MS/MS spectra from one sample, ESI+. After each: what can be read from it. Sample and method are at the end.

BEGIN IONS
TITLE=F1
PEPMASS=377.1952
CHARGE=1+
121.0666 15
135.0770 14
145.0643 6 C10H9O+
145.1040 7
147.0809 41 C10H11O+
157.0969 5
159.0802 8 C11H11O+
171.0799 31 C12H11O+
173.0961 25 C12H13O+
185.0960 5 C13H13O+
209.0984 8
223.1140 8
237.1267 7
249.1625 7 C19H21+
251.1423 38 C18H19O+
265.1601 36 C19H21O+
266.1648 100 C19H22O+•
267.1741 19 C19H23O+
268.1696 6
277.1555 8
305.1508 5
341.1742 8 C21H25O4+ (loss of 2 H2O)
END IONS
C21H29O6+; most likely C21H28O6 as [M+H]+. No structure assigned. Class: Steroids and steroid derivatives. (p = 0.86). It comes off at 234 s.
Candidates for C21H28O6 [M+H]+, with the chance of each: CC12C=CC(=O)C=C1CCC1C2C(O)CC2(C)C1CCC2(O)C(=O)C(O)O, p=0.31; 16alpha-Hydroxyprednisolone, CC12C=CC(=O)C=C1CCC1C2C(O)CC2(C)C1CC(O)C2(O)C(=O)CO, p=0.11; CC12C=CC(=O)C=C1CCC1C2C(O)CC2(C)C(O)(C(=O)CO)CCC12O, p=0.04; 6beta-hydroxyprednisolone, CC12C=CC(=O)C=C1C(O)CC1C2C(O)CC2(C)C1CCC2(O)C(=O)CO, p=0.04; not listed, p=0.50

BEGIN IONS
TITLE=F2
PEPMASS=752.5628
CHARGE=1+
117.0707 9 C9H9+
121.1042 8
135.1174 11 C10H15+
145.0904 9
146.9786 9
147.1179 8 C11H15+
161.1308 8
184.0726 95 C5H15NO4P+
189.1607 7
203.1785 19 C15H23+
279.2631 9
294.3091 9
307.3008 22 C21H39O+
361.2713 100 C23H37O3+
362.2416 8
362.2775 17
389.3016 24
392.2905 38 C20H43NO4P+
570.5212 16
571.5314 10
694.5175 14 C40H73NO6P+ (loss of C3H6O)
695.5218 9
END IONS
Composition C43H79NO7P+; not identified further. Class: Glycerophospholipids. (p = 0.98). It comes off at 434 s.

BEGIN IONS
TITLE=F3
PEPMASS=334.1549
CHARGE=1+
203.0623 11 C11H8FN2O+
204.0687 13
205.0443 6
205.0782 9 C11H10FN2O+
219.0928 12
231.0589 11
231.0914 7
245.1086 53
246.1101 7
255.0994 8 C14H13N3O2+•
263.0822 33 C13H12FN2O3+ (loss of C4H9N)
264.0858 5
268.1422 11
288.1508 26 C16H19FN3O+ (loss of CH2O2)
289.0994 10 C15H14FN2O3+ (loss of C2H7N)
289.1516 7
296.1401 21
314.1484 59 C17H20N3O3+ (loss of HF)
315.1496 9
316.1453 21 C17H19FN3O2+ (loss of H2O)
332.1398 44
334.1547 100 C17H21FN3O3+ (precursor)
END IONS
C17H21FN3O3+; most likely C17H20FN3O3 as [M+H]+. No structure assigned. Class: Quinolines and derivatives. (p = 0.93). It comes off at 172 s.
Candidates for C17H20FN3O3 [M+H]+, with the chance of each: CCNCCNc1cc2c(cc1F)c(=O)c(C(=O)O)cn2C1CC1, p=0.30; Pefloxacin, CCn1cc(C(=O)O)c(=O)c2cc(F)c(N3CCN(C)CC3)cc21, p=0.10; not listed, p=0.60

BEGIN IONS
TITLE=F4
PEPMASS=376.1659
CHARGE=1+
192.0489 8
204.0672 8 C8H11FNO4+
205.0417 8 C10H6FN2O2+
219.0659 8 C12H11O4+
220.0609 13 C11H10NO4+
233.0720 39 C12H10FN2O2+
243.0942 7 C14H12FN2O+
246.0461 16
247.0952 12
261.1016 100
262.1062 14
264.0333 8
264.0600 14 C17H9FO2+•
287.0884 10 C14H13N3O4+•
301.1180 9 C16H17N2O4+ (loss of C3H6FN)
305.0961 18
330.1521 9
332.1753 73 C18H23FN3O2+ (loss of CO2)
333.1832 23
334.1816 7
358.1548 7 C19H21FN3O3+ (loss of H2O)
376.1669 36 C19H23FN3O4+ (precursor)
END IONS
C19H23FN3O4+; most likely C19H22FN3O4 as [M+H]+. No structure assigned. Class: Quinolines and derivatives. (p = 0.91). It comes off at 180 s.
Candidates for C19H22FN3O4 [M+H]+, with the chance of each: CCN1CCN(c2c(F)cc3c(=O)c(C(=O)O)cn4c3c2OCC4C)CC1, p=0.10; CCN1CCN(c2c(F)cc3c(=O)c(C(=O)O)cn(C4CC4)c3c2O)CC1 (in silico), p=0.03; not listed, p=0.87

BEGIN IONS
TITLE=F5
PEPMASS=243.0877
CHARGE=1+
103.0571 3
130.0664 6
145.0765 18 C9H9N2+ (loss of C3H2N2O2)
146.0829 2
157.0650 6
170.0723 20
171.0603 2
172.0876 93 C10H10N3+ (loss of C2HNO2)
173.0918 16
182.0700 3 C11H8N3+ (loss of CH3NO2)
190.0998 8
197.0840 3
198.0664 54 C11H8N3O+ (loss of CH3NO)
199.0681 7
200.0813 7 C11H10N3O+ (loss of HNCO)
216.0186 2
216.0770 100 C11H10N3O2+ (loss of HCN)
217.0806 20
218.0824 3
243.0881 64 C12H11N4O2+ (precursor)
END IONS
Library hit: lumichrome; C12H10N4O2; [M+H]+; c12nc3cc(C)c(C)cc3nc1c(=O)[nH]c(=O)[nH]2. (Organoheterocyclic compounds > Pteridines and derivatives). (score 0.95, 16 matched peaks). It comes off at 202 s.

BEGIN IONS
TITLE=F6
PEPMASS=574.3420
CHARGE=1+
97.1023 18 C7H13+
126.0212 38 C2H8NO3S+
171.1148 17
185.1370 16 C11H21S+
197.1389 26
209.1333 96 C16H17+
211.1484 100 C16H19+
212.1521 31
225.1627 20 C17H21+
250.1131 96
251.1084 20
251.1796 41 C19H23+
252.1852 29
253.1932 37
269.1913 18 C19H25O+
279.2122 21
349.2879 22 C26H37+
377.2505 17 C23H37O2S+
377.2846 71
395.2925 17 C27H39O2+
502.2947 88 C26H46O7S+•
503.3030 29 C26H47O7S+ (loss of C3H5NO)
END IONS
C29H52NO8S+; most likely C29H51NO8S as [M+H]+. No structure assigned. Class: Steroids and steroid derivatives. (p = 0.91). It comes off at 236 s.

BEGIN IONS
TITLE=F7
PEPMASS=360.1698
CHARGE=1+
203.0612 10 C11H8FN2O+
204.0701 16 C11H9FN2O+•
205.0751 3
217.0775 3 C12H10FN2O+
231.0930 8
245.1076 91
246.1121 14
257.1086 5
285.1259 2
286.0988 6 C15H13FN3O2+ (loss of C4H10O)
288.1483 4 C19H18N3+ (loss of H5FO3)
314.1631 10
316.1803 100 C18H23FN3O+ (loss of CO2)
317.1833 17
342.1594 11 C19H21FN3O2+ (loss of H2O)
343.1669 2
360.1696 69 C19H23FN3O3+ (precursor)
END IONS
Level 2: Enrofloxacin | C19H22FN3O3 | [M+H]+ | CCN1CCN(c2cc3c(cc2F)c(=O)c(C(=O)O)cn3C2CC2)CC1 Stereochemistry is not determined. (Organoheterocyclic compounds > Quinolines and derivatives). It comes off at 178 s.

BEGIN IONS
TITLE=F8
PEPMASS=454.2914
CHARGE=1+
98.9848 3
109.1021 2
155.0116 4
184.0785 2
239.2400 3
282.2760 15
283.2764 5
313.2726 100 C19H37O3+
314.2773 19
END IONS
[M+H]+ of LPE 16:0, C21H44NO7P (rule-based lipid annotation). The spectrum gives chain length, not branching or attachment site. It comes off at 348 s.

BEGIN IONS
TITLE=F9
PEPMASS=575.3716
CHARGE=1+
126.0243 11 C5H6N2S+•
131.0866 3
145.1019 7 C11H13+
159.1177 9 C12H15+
171.1202 3
199.1478 6 C15H19+
213.1655 7
227.1796 7 C17H23+
241.1937 8 C18H25+
250.1101 11 C10H20NO4S+
253.1942 8 C19H25+
255.2106 6 C19H27+
379.2990 36
380.3022 10
410.2337 4
504.3141 100 C29H46NO4S+ (loss of H9NO3)
505.3178 33
506.3078 8
522.3226 13 C29H48NO5S+ (loss of 2 H2O + NH3)
523.3220 5 C28H47N2O5S+ (loss of CH8O2)
542.2642 4
560.2744 6
END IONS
C29H55N2O7S+; most likely C29H51NO7S as [M+NH4]+. No structure assigned. Class: Steroids and steroid derivatives. (p = 0.98). It comes off at 287 s.
Candidates for C29H51NO7S [M+NH4]+, with the chance of each: CC(CCCC(C)C1CCC2C3C(O)CC4CC(O)CCC4(C)C3CC(O)C12C)C(=O)NCCS(=O)(=O)O, p=0.47; not listed, p=0.53

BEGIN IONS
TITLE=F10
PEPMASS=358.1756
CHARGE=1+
187.0536 14
200.0719 12 C12H10NO2+
201.0658 8 C11H9N2O2+
202.0713 15
215.0832 9
217.0930 8
229.0999 11 C18H13+
243.1116 100 C14H15N2O2+
244.1170 9
246.0641 7
255.1069 6
261.0837 15
269.0896 14
283.1334 9 C18H19O3+ (loss of CH5N3O)
287.1014 45 C15H15N2O4+ (loss of C4H9N)
288.1002 8
301.1187 17 C16H17N2O4+ (loss of C3H7N)
312.1662 8
314.1841 70 C18H24N3O2+ (loss of CO2)
315.1815 11
340.1637 15 C19H22N3O3+ (loss of H2O)
358.1743 99 C19H24N3O4+ (precursor)
END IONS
C19H24N3O4+; most likely C19H23N3O4 as [M+H]+. No structure assigned. (p = 0.89). It comes off at 162 s.

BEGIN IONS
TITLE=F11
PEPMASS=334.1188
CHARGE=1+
217.0406 23
217.0787 2 C12H10FN2O+
218.0431 3
229.0405 1 C12H6FN2O2+
229.0970 1
230.0486 11
231.0552 2
235.0106 1
235.0523 12 C11H8FN2O3+ (loss of C5H9NO)
236.0535 1
245.0722 5
247.0530 2 C12H8FN2O3+ (loss of C4H9NO)
248.0594 5
249.0673 2
263.0816 4
271.0894 1 C15H12FN2O2+ (loss of CH5NO2)
298.0964 1
299.0815 1
316.1077 24 C16H15FN3O3+ (loss of H2O)
317.1098 5
332.1445 1
334.1185 100 C16H17FN3O4+ (precursor)
END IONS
C16H17FN3O4+; most likely C16H16FN3O4 as [M+H]+. No structure assigned. Class: Quinolines and derivatives. (p = 0.97). It comes off at 207 s.
Candidates for C16H16FN3O4 [M+H]+, with the chance of each: O=CNCCNc1cc2c(cc1F)c(=O)c(C(=O)O)cn2C1CC1 (in silico), p=0.11; CCn1cc(C(=O)O)c(=O)c2cc(F)c(N3CCNC(=O)C3)cc21, p=0.04; not listed, p=0.85

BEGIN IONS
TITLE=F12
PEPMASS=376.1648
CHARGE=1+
229.0754 8 C16H9N2+
231.0928 18
244.0982 4
257.1072 16
258.1115 5
272.1185 5
285.1267 9
300.1487 54
301.1512 9
302.1311 10 C16H17FN3O2+ (loss of C3H6O2)
302.1606 9
314.1646 16 C18H21FN3O+ (loss of CH2O3)
315.1717 19 C18H23N2O3+ (loss of CFNO)
330.1592 100 C18H21FN3O2+ (loss of CH2O2)
331.1622 18
344.1388 28 C18H19FN3O3+ (loss of CH4O)
345.1428 5
348.1343 19 C17H19FN3O4+ (loss of C2H4)
349.1360 4
358.1559 4 C19H21FN3O3+ (loss of H2O)
359.1609 10
376.1626 18 C19H23FN3O4+ (precursor)
END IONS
Composition C19H23FN3O4+; not identified further. Class: Quinolines and derivatives. (p = 0.99). It comes off at 188 s.

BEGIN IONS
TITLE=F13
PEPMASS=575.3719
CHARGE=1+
126.0237 8
145.1010 6 C11H13+
159.1163 5 C12H15+
201.1626 4
213.1638 6 C16H21+
227.1758 6 C12H23N2O2+
239.1807 3
241.1943 8 C18H25+
250.1103 13 C10H20NO4S+
253.1941 8 C19H25+
255.2079 8 C14H27N2O2+
281.2254 3
379.2982 27
380.3026 9
396.2209 3
504.3135 100 C29H46NO4S+ (loss of H9NO3)
505.3172 31
506.3172 10
522.3260 8 C29H48NO5S+ (loss of 2 H2O + NH3)
523.3271 4
542.2613 7
560.2664 8
END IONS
C29H55N2O7S+; most likely C29H51NO7S as [M+NH4]+. No structure assigned. Class: Steroids and steroid derivatives. (p = 0.97). It comes off at 286 s.
Candidates for C29H51NO7S [M+NH4]+, with the chance of each: CC(CCCC(C)C1CCC2C3C(O)CC4CC(O)CCC4(C)C3CC(O)C12C)C(=O)NCCS(=O)(=O)O, p=0.47; not listed, p=0.53

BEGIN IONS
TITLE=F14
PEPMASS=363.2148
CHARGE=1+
105.0700 13 C8H9+
121.0649 50 C8H9O+
133.1005 12 C10H13+
135.0805 26 C9H11O+
147.0826 59
159.0803 19 C11H11O+
171.0802 100 C12H11O+
172.0829 14
173.0968 58 C12H13O+
185.0958 13 C13H13O+
197.0960 14 C14H13O+
211.1079 10
223.1124 16
237.1286 13
249.1238 18
251.1458 12
265.1583 14 C19H21O+ (loss of C2H10O4)
266.1652 23 C19H22O+•
267.1720 47
291.1745 14 C21H23O+ (loss of H8O4)
309.1851 11 C21H25O2+ (loss of 3 H2O)
344.1390 11
END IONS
C21H30O5, seen as [M+H]+. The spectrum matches 20beta-Dihydroprednisolone, CC12C=CC(=O)C=C1CCC1C2C(O)CC2(C)C1CCC2(O)C(O)CO (MSI level 2). Stereochemistry is not determined. (Steroids and steroid derivatives). It comes off at 227 s.

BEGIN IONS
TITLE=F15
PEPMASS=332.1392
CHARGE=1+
189.0459 4 C10H6FN2O+
191.0613 7 C10H8FN2O+
203.0610 18
204.0690 23
205.0762 20
217.0796 5
219.0920 6
231.0576 21 C12H8FN2O2+
231.0922 17
232.0962 4
245.1081 100
246.1120 16
249.0676 7 C12H10FN2O3+ (loss of C5H9N)
263.0831 5 C13H12FN2O3+ (loss of C4H7N)
268.1438 12
286.1338 5 C16H17FN3O+ (loss of CH2O2)
288.1495 63 C16H19FN3O+ (loss of CO2)
289.0960 5
289.1541 12
314.1330 20
315.1334 4
332.1389 82 C17H19FN3O3+ (precursor)
END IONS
C17H19FN3O3+; most likely C17H18FN3O3 as [M+H]+. No structure assigned. Class: Quinolines and derivatives. (p = 0.99). It comes off at 173 s.

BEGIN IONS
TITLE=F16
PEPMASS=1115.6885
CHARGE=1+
379.2943 4 C22H39N2O3+
380.3044 2
422.2341 5
504.3119 100
505.3159 34
506.3106 9
522.3245 18
523.3267 5
540.3044 4
540.3417 6
558.3563 3
580.3290 2
END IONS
Composition C58H103N2O14S2+; not identified further. Class: Steroids and steroid derivatives. (p = 0.93). It comes off at 263 s.
Candidates for C29H51NO7S [2M+H]+, with the chance of each: CC(CCCC(C)C1CCC2C3C(O)CC4CC(O)CCC4(C)C3CC(O)C12C)C(=O)NCCS(=O)(=O)O, p=0.30; CC(CCCC(C)C1CCC2C3C(O)CC4CC(O)CC(O)C4(C)C3CCC12C)C(=O)NCCS(=O)(=O)O, p=0.04; not listed, p=0.66

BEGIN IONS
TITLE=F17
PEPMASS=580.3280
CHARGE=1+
148.0047 100 C2H7NNaO3S+
150.0013 4
213.1642 5 C16H21+
250.1099 7 C10H20NO4S+
255.2062 5
272.0935 8
379.2966 6 C25H40NaO+
400.2957 5
401.2868 5
504.3136 9
505.3164 6
526.2956 78
527.2993 25
528.3025 7
542.2610 13
543.2588 7
544.3048 24
545.3090 10
560.2681 10
561.2779 4
562.3226 5
578.2878 7
END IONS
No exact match. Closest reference: (((3a,7a,14a)-3,7,14-trihydroxy-24-oxocholan-24-yl)amino)ethanesulfonic acid, CC(CCC(=O)NCCS(=O)(=O)O)C1CCC2(O)C3C(O)CC4CC(O)CCC4(C)C3CCC12C ([M+Na]+ 538.2809), shifted by +42.0470 (+C3H6). 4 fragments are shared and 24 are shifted. Formula C29H51NO7S, [M+Na]+. The scaffold is a hypothesis. It comes off at 284 s.

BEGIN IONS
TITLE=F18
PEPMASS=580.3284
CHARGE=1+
126.0257 3
148.0044 100 C2H7NNaO3S+
149.0031 2
149.9992 6 C5H5NNaOS+
352.1532 2
366.1730 3
378.1683 3
400.3066 3
417.2741 4
419.2999 2
435.2834 3
526.2062 3
526.2980 39
527.2938 13
528.2959 5
542.2759 8
543.2864 3
544.3065 21
545.3011 5
560.3041 7
562.2890 3
578.3120 5
END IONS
C29H51NNaO7S+; most likely C29H51NO7S as [M+Na]+. No structure assigned. Class: Steroids and steroid derivatives. (p = 0.93). It comes off at 271 s.

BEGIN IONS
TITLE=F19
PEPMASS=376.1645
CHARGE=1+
229.0782 7 C13H10FN2O+
231.0932 17
244.0998 5
257.1068 18
258.1140 5
272.1165 5
285.1268 9
300.1500 64 C17H19FN3O+ (loss of C2H4O3)
301.1515 11
302.1304 11
302.1643 10
314.1647 16 C18H21FN3O+ (loss of CH2O3)
315.1721 21 C18H23N2O3+ (loss of CFNO)
330.1599 100 C18H21FN3O2+ (loss of CH2O2)
331.1632 21
344.1375 28
345.1429 4
348.1336 25 C17H19FN3O4+ (loss of C2H4)
349.1363 5
358.1547 4 C19H21FN3O3+ (loss of H2O)
359.1634 9
376.1643 19 C19H23FN3O4+ (precursor)
END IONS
C19H23FN3O4+; most likely C19H22FN3O4 as [M+H]+. No structure assigned. Class: Quinolines and derivatives. (p = 0.99). It comes off at 186 s.
Candidates for C19H22FN3O4 [M+H]+, with the chance of each: CC[N+]1([O-])CCN(c2cc3c(cc2F)c(=O)c(C(=O)O)cn3C2CC2)CC1, p=0.38; CC1CCc2c(N3CC[N+](C)([O-])CC3)c(F)cc3c(=O)c(C(=O)O)cn1c23 (in silico), p=0.04; not listed, p=0.58

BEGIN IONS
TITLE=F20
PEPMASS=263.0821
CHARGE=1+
149.0518 1 C8H6FN2+
150.0694 1
169.0786 2
176.0368 1
177.0824 7 C10H10FN2+ (loss of C3H2O3)
178.0874 1
189.0832 4 C11H10FN2+ (loss of C2H2O3)
197.0782 1
199.0678 1
200.0762 1
203.0630 3 C11H8FN2O+ (loss of C2H4O2)
204.0335 27 C10H5FN2O2+•
205.0399 5 C10H6FN2O2+ (loss of C3H6O)
217.0399 1 C11H6FN2O2+ (loss of C2H6O)
217.0781 9 C12H10FN2O+ (loss of CH2O2)
222.0446 18 C10H7FN2O3+•
223.0448 3
239.0502 1
245.0013 1
245.0718 25 C13H10FN2O2+ (loss of H2O)
246.0713 4
263.0813 100 C13H12FN2O3+ (precursor)
END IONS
C13H12FN2O3+; most likely C13H11FN2O3 as [M+H]+. No structure assigned. Class: Quinolines and derivatives. (p = 0.99). It comes off at 209 s.
Candidates for C13H11FN2O3 [M+H]+, with the chance of each: Nc1cc2c(cc1F)c(=O)c(C(=O)O)cn2C1CC1, p=0.38; not listed, p=0.62

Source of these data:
Source given for the study: animalia
Acquired on: maXis
Preparation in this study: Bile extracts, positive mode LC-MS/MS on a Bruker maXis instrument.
Material: bile
Method: positive mode LC-MS/MS, maXis
Data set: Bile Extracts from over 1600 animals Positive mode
Tags: Bile Acids, Animals, Bile Salts
